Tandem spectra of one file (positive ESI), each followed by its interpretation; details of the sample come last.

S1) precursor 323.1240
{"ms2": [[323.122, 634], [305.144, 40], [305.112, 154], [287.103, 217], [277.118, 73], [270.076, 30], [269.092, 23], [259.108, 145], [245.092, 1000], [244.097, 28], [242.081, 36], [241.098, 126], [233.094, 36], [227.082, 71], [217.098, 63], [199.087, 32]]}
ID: Best ion formula, uncertain: C15H19N2O6+. (p = 0.64). RT = 4.0 min.
Assigned peaks: 227.082 C13H11N2O2+ (loss of C2H8O4); 241.098 C14H13N2O2+ (loss of CH6O4); 245.092 C13H13N2O3+ (loss of C2H6O3); 259.108 C14H15N2O3+ (loss of CH2O2 + H2O); 277.118 C14H17N2O4+ (loss of CH2O2); 287.103 C15H15N2O4+ (loss of 2 H2O); 323.122 C15H19N2O6+ precursor

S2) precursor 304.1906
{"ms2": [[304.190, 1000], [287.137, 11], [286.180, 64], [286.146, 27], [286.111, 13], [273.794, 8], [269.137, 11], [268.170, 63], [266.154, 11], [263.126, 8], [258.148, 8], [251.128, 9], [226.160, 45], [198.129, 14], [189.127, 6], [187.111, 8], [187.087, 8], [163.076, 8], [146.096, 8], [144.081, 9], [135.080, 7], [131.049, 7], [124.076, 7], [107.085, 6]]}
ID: The ion is C18H26NO3+. May be an in-source fragment. (p = 0.99). RT = 4.0 min.
Assigned peaks: 107.085 C8H11+; 124.076 C7H10NO+; 131.049 C9H7O+; 135.080 C9H11O+; 144.081 C10H10N+; 146.096 C10H12N+; 163.076 C10H11O2+; 189.127 C13H17O+; 226.160 C16H20N+ (loss of C2H6O3); 268.170 C18H22NO+ (loss of 2 H2O); 286.180 C18H24NO2+ (loss of H2O); 304.190 C18H26NO3+ precursor

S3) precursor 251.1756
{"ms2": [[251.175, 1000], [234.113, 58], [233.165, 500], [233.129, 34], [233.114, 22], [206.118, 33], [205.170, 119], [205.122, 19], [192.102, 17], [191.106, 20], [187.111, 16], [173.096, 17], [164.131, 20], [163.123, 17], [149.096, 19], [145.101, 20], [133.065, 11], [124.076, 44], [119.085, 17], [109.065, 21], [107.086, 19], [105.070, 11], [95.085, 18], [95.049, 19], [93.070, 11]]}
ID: The ion is C14H23N2O2+. (p = 0.99). RT = 4.0 min.
Assigned peaks: 109.065 C7H9O+; 124.076 C7H10NO+; 145.101 C11H13+; 205.170 C13H21N2+ (loss of CH2O2); 206.118 C12H16NO2+ (loss of C2H7N); 233.165 C14H21N2O+ (loss of H2O); 251.175 C14H23N2O2+ precursor

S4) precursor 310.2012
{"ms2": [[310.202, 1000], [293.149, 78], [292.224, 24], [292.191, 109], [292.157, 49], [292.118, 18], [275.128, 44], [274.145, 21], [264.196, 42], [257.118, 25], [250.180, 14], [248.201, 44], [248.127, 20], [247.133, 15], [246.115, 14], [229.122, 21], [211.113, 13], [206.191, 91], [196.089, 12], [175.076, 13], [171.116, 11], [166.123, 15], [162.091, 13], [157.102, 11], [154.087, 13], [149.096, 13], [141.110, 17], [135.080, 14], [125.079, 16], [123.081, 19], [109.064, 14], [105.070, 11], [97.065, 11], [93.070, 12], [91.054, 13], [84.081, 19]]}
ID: The ion is C17H28NO4+. (p = 0.98). RT = 4.1 min.
Assigned peaks: 84.081 C5H10N+; 91.054 C7H7+; 93.070 C7H9+; 97.065 C6H9O+; 105.070 C8H9+; 109.064 C7H9O+; 123.081 C8H11O+; 135.080 C9H11O+; 149.096 C10H13O+; 154.087 C8H12NO2+; 157.102 C12H13+; 162.091 C10H12NO+; 166.123 C10H16NO+; 196.089 C14H12O+•; 206.191 C14H24N+; 211.113 C15H15O+ (loss of C2H13NO3); 229.122 C15H17O2+ (loss of C2H11NO2); 247.133 C15H19O3+ (loss of C2H9NO); 248.127 C14H18NO3+ (loss of C3H10O); 248.201 C16H26NO+ (loss of CH2O3); 250.180 C15H24NO2+ (loss of C2H4O2); 264.196 C16H26NO2+ (loss of CH2O2); 292.191 C17H26NO3+ (loss of H2O); 310.202 C17H28NO4+ precursor

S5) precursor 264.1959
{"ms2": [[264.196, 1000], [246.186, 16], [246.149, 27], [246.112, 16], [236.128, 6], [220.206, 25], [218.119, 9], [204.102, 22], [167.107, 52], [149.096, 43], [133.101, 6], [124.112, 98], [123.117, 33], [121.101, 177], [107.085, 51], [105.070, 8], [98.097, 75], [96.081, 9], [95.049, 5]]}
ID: The ion is C16H26NO2+. (p = 1.00). RT = 4.1 min.
Assigned peaks: 96.081 C6H10N+; 98.097 C6H12N+; 105.070 C8H9+; 107.085 C8H11+; 121.101 C9H13+; 123.117 C9H15+; 124.112 C8H14N+; 149.096 C10H13O+; 167.107 C10H15O2+ (loss of C6H11N); 220.206 C15H26N+ (loss of CO2); 246.186 C16H24NO+ (loss of H2O); 264.196 C16H26NO2+ precursor

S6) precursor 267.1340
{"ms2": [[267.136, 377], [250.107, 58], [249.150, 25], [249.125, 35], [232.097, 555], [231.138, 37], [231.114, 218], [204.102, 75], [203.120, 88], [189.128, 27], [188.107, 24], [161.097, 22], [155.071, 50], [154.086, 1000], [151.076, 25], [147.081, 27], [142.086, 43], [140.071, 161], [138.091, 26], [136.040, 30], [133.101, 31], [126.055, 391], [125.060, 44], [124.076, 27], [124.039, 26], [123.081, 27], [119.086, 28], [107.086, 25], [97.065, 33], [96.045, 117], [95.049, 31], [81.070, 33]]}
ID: The ion is C13H19N2O4+. (p = 0.97). RT = 4.1 min.
Assigned peaks: 96.045 C5H6NO+; 125.060 C7H9O2+; 126.055 C6H8NO2+; 140.071 C7H10NO2+; 142.086 C7H12NO2+; 154.086 C8H12NO2+; 155.071 C8H11O3+; 204.102 C12H14NO2+ (loss of CH5NO2); 232.097 C13H14NO3+ (loss of H2O + NH3); 250.107 C13H16NO4+ (loss of NH3); 267.136 C13H19N2O4+ precursor

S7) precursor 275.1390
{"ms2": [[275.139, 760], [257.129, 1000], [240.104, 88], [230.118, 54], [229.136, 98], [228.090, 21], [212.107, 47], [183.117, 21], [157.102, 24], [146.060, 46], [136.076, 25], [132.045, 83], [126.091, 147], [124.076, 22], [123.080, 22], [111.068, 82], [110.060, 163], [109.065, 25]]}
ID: The ion is C15H19N2O3+. (p = 1.00). RT = 4.1 min.
Assigned peaks: 110.060 C6H8NO+; 126.091 C7H12NO+; 132.045 C8H6NO+; 146.060 C9H8NO+; 212.107 C14H14NO+ (loss of CH5NO2); 230.118 C14H16NO2+ (loss of CH3NO); 257.129 C15H17N2O2+ (loss of H2O); 275.139 C15H19N2O3+ precursor

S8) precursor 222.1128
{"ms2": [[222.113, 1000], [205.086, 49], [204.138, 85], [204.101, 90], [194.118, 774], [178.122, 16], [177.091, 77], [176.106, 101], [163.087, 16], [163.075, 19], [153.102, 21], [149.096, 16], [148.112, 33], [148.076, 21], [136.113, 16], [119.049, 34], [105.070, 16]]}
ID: The ion is C12H16NO3+. (p = 1.00). RT = 4.1 min.
Assigned peaks: 119.049 C8H7O+; 148.112 C10H14N+ (loss of C2H2O3); 176.106 C11H14NO+ (loss of CH2O2); 177.091 C11H13O2+ (loss of CH3NO); 194.118 C11H16NO2+ (loss of CO); 204.101 C12H14NO2+ (loss of H2O); 205.086 C12H13O3+ (loss of NH3); 222.113 C12H16NO3+ precursor

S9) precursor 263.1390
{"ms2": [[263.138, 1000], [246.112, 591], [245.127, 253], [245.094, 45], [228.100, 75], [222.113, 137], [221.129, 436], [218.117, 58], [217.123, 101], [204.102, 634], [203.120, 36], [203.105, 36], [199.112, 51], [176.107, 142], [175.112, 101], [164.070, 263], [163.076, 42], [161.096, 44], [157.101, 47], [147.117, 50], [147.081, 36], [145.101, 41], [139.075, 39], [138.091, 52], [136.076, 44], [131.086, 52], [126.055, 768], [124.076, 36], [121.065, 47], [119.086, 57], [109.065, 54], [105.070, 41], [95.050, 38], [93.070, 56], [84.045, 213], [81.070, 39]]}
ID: The ion is C14H19N2O3+. (p = 0.99). RT = 4.2 min.
Assigned peaks: 81.070 C6H9+; 84.045 C4H6NO+; 93.070 C7H9+; 95.050 C6H7O+; 105.070 C8H9+; 109.065 C7H9O+; 119.086 C9H11+; 121.065 C8H9O+; 124.076 C7H10NO+; 126.055 C6H8NO2+; 131.086 C10H11+; 136.076 C8H10NO+; 138.091 C8H12NO+; 139.075 C8H11O2+; 145.101 C11H13+; 147.081 C10H11O+; 147.117 C11H15+; 157.101 C12H13+; 161.096 C11H13O+; 163.076 C10H11O2+; 164.070 C9H10NO2+ (loss of C5H9NO); 175.112 C12H15O+ (loss of C2H4N2O2); 176.107 C11H14NO+ (loss of C3H5NO2); 204.102 C12H14NO2+ (loss of C2H5NO); 218.117 C13H16NO2+ (loss of CH3NO); 221.129 C12H17N2O2+ (loss of C2H2O); 222.113 C12H16NO3+ (loss of C2H3N); 246.112 C14H16NO3+ (loss of NH3); 263.138 C14H19N2O3+ precursor

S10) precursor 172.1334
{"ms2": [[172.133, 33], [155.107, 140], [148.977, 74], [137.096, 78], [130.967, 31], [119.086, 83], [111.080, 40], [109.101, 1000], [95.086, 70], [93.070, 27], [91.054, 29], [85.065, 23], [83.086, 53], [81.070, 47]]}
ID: The ion is C9H18NO2+. (p = 1.00). RT = 4.2 min.
Assigned peaks: 81.070 C6H9+ (loss of C3H9NO2); 83.086 C6H11+ (loss of C3H7NO2); 95.086 C7H11+ (loss of C2H7NO2); 109.101 C8H13+ (loss of CH5NO2); 111.080 C7H11O+ (loss of C2H7NO); 119.086 C9H11+ (loss of 2 H2O + NH3); 137.096 C9H13O+ (loss of H2O + NH3); 155.107 C9H15O2+ (loss of NH3); 172.133 C9H18NO2+ precursor

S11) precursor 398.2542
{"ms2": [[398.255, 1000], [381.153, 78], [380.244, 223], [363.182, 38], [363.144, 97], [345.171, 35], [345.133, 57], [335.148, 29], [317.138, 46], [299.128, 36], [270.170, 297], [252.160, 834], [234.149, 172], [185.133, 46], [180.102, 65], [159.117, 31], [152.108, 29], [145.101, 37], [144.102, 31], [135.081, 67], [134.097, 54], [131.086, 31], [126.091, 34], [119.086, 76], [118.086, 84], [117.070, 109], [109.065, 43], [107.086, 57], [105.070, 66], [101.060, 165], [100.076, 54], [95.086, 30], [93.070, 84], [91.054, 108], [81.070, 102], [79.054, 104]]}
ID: C21H36NO6+ fits the precursor and fragments; [M+H]+ of C21H35NO6. Structure not assigned. RT = 4.3 min.
Assigned peaks: 79.054 C6H7+; 81.070 C6H9+; 91.054 C7H7+; 93.070 C7H9+; 100.076 C5H10NO+; 101.060 C5H9O2+; 105.070 C8H9+; 107.086 C8H11+; 109.065 C7H9O+; 117.070 C9H9+; 118.086 C5H12NO2+; 119.086 C9H11+; 126.091 C7H12NO+; 134.097 C9H12N+; 135.081 C9H11O+; 145.101 C11H13+; 180.102 C10H14NO2+; 185.133 C14H17+; 234.149 C14H20NO2+; 252.160 C14H22NO3+; 270.170 C14H24NO4+; 380.244 C21H34NO5+ (loss of H2O); 398.255 C21H36NO6+ precursor

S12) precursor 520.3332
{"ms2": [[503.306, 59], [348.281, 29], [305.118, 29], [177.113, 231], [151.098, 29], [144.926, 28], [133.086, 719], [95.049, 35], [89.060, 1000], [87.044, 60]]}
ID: [M+NH4]+, C22H46O12, OCCOCCOCCOCCOCCOCCOCCOCCOCCOCCOCCO, undecaethylene glycol [level 2]. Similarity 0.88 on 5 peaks. RT = 4.3 min.
Assigned peaks: 87.044 C4H7O2+; 89.060 C4H9O2+ (piece *CCOCCO); 133.086 C6H13O3+ (piece *CCOCCOCCO); 177.113 C8H17O4+ (piece *CCOCCOCCOCCO); 503.306 C22H47O12+ (loss of NH3)

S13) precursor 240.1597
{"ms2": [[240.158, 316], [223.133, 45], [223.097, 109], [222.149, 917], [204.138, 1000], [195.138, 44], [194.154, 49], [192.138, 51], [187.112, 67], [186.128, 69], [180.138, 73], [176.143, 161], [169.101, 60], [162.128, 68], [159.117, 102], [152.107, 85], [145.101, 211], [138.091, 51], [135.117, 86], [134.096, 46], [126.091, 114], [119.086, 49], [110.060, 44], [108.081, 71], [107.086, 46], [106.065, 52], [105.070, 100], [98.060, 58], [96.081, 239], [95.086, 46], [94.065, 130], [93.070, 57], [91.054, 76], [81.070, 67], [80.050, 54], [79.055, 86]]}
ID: Likely formula C13H21NO3 ([M+H]+, ion C13H22NO3+). (p = 0.71). RT = 4.3 min.
Assigned peaks: 79.055 C6H7+; 80.050 C5H6N+; 81.070 C6H9+; 91.054 C7H7+; 93.070 C7H9+; 94.065 C6H8N+; 95.086 C7H11+; 96.081 C6H10N+; 98.060 C5H8NO+; 105.070 C8H9+; 106.065 C7H8N+; 107.086 C8H11+; 108.081 C7H10N+; 110.060 C6H8NO+; 119.086 C9H11+; 126.091 C7H12NO+; 134.096 C9H12N+; 135.117 C10H15+; 138.091 C8H12NO+; 145.101 C11H13+ (loss of C2H9NO3); 152.107 C9H14NO+ (loss of C4H8O2); 159.117 C12H15+ (loss of CH7NO3); 162.128 C11H16N+ (loss of C2H6O3); 169.101 C13H13+ (loss of H9NO3); 176.143 C12H18N+ (loss of CH2O2 + H2O); 180.138 C11H18NO+ (loss of C2H4O2); 186.128 C13H16N+ (loss of 3 H2O); 187.112 C13H15O+ (loss of 2 H2O + NH3); 192.138 C12H18NO+ (loss of CH4O2); 194.154 C12H20NO+ (loss of CH2O2); 195.138 C12H19O2+ (loss of CH3NO); 204.138 C13H18NO+ (loss of 2 H2O); 222.149 C13H20NO2+ (loss of H2O); 223.133 C13H19O3+ (loss of NH3); 240.158 C13H22NO3+ precursor

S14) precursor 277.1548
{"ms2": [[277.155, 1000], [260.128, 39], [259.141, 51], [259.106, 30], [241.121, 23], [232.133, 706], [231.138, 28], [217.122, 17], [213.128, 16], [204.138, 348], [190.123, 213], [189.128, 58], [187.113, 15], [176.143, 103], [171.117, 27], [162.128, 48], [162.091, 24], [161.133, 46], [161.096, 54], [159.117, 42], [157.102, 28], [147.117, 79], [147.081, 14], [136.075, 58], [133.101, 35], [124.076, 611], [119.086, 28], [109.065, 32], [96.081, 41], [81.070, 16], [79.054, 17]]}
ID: Likely formula C15H20N2O3 ([M+H]+, ion C15H21N2O3+). (p = 0.86). RT = 4.4 min.
Assigned peaks: 96.081 C6H10N+; 109.065 C7H9O+; 124.076 C7H10NO+; 133.101 C10H13+; 136.075 C8H10NO+; 147.117 C11H15+; 159.117 C12H15+; 161.096 C11H13O+; 161.133 C12H17+; 162.128 C11H16N+; 176.143 C12H18N+; 189.128 C13H17O+ (loss of C2H4N2O2); 190.123 C12H16NO+ (loss of C3H5NO2); 204.138 C13H18NO+ (loss of C2H3NO2); 232.133 C14H18NO2+ (loss of CH3NO); 260.128 C15H18NO3+ (loss of NH3); 277.155 C15H21N2O3+ precursor

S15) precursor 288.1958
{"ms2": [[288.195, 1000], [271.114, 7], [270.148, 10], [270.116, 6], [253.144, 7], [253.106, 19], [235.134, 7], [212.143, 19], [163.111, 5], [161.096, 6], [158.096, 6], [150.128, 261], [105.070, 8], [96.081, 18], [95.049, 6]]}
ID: The ion is C18H26NO2+. (p = 0.98). RT = 4.4 min.
Assigned peaks: 96.081 C6H10N+; 150.128 C10H16N+; 212.143 C15H18N+ (loss of C3H8O2); 288.195 C18H26NO2+ precursor

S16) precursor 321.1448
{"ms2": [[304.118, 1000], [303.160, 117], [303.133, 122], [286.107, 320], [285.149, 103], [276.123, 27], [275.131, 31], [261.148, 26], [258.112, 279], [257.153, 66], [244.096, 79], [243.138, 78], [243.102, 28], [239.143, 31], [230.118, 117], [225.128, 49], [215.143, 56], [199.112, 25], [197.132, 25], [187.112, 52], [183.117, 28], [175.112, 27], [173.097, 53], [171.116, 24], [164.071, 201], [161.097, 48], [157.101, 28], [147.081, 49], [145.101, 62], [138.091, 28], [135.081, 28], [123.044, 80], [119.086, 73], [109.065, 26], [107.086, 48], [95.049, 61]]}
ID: The ion is C16H21N2O5+. (p = 0.99). RT = 4.4 min.
Assigned peaks: 95.049 C6H7O+; 107.086 C8H11+; 119.086 C9H11+; 123.044 C7H7O2+; 145.101 C11H13+; 147.081 C10H11O+; 161.097 C11H13O+; 164.071 C9H10NO2+; 173.097 C12H13O+; 187.112 C13H15O+; 215.143 C15H19O+; 230.118 C14H16NO2+ (loss of C2H5NO3); 244.096 C14H14NO3+ (loss of C2H7NO2); 258.112 C15H16NO3+ (loss of CH5NO2); 286.107 C16H16NO4+ (loss of H2O + NH3); 303.133 C16H19N2O4+ (loss of H2O); 304.118 C16H18NO5+ (loss of NH3)

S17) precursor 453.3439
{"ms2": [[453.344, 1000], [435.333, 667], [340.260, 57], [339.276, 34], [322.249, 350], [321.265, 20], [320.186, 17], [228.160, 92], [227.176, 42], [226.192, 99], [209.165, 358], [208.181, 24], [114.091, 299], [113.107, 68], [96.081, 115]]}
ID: The ion is C24H45N4O4+. (p = 0.99). RT = 4.4 min.
Assigned peaks: 96.081 C6H10N+; 113.107 C6H13N2+; 114.091 C6H12NO+; 209.165 C12H21N2O+; 226.192 C12H24N3O+; 227.176 C12H23N2O2+; 228.160 C12H22NO3+; 322.249 C18H32N3O2+; 339.276 C18H35N4O2+; 340.260 C18H34N3O3+; 435.333 C24H43N4O3+ (loss of H2O); 453.344 C24H45N4O4+ precursor

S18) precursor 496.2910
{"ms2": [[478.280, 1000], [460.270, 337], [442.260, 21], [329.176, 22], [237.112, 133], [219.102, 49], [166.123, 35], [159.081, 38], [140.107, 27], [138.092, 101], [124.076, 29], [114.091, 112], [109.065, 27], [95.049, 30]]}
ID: The ion is C26H42NO8+. (p = 1.00). RT = 4.4 min.
Assigned peaks: 114.091 C6H12NO+; 138.092 C8H12NO+; 219.102 C13H15O3+; 237.112 C13H17O4+; 460.270 C26H38NO6+ (loss of 2 H2O); 478.280 C26H40NO7+ (loss of H2O)

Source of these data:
Source given for the study: environmental samples
Mass spectrometer: Q Exactive
Study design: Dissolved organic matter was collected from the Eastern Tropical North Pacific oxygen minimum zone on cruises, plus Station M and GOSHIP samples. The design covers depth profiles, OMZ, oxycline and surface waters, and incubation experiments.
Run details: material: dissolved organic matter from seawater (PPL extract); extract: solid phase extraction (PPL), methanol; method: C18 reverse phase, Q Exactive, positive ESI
Project: Lab ETNP 2017 and 2018
Tags: DOM, marine metabolomes
